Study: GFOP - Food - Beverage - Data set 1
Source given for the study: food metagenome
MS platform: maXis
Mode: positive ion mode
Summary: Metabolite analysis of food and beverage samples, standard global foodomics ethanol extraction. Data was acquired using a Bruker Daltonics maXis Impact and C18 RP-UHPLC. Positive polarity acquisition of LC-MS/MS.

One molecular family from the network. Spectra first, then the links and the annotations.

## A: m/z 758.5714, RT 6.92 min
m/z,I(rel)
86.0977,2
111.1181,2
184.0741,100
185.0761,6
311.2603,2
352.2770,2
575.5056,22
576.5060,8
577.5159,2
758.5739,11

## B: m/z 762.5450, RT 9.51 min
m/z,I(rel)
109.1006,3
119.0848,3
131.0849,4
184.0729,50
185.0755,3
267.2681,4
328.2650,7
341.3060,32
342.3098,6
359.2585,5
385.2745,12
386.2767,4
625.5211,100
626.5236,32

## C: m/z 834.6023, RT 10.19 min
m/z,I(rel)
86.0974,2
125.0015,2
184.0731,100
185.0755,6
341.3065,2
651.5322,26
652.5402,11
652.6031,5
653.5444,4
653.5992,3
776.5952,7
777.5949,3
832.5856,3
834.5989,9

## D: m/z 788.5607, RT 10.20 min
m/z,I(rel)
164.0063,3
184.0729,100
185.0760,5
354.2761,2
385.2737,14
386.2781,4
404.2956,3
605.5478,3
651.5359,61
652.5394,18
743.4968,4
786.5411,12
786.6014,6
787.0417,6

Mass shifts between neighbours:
A to C: +76.0309, +C6H4
D to C: +46.0416, +C2H6O
B to D: +26.0157, +C2H2

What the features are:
C: PC 40:6, C48H84NO8P, [M+H]+; phosphatidylcholine by its class-specific fragments.
A: [M+H]+ of PC 34:2, C42H80NO8P (rule-based lipid annotation).
D: Lipid: PC O-38:8 (C46H78NO7P, [M+H]+).
B: Level 3: PC O-36:7 | C44H76NO7P | [M+H]+. Only the total of carbons and double bonds is known.
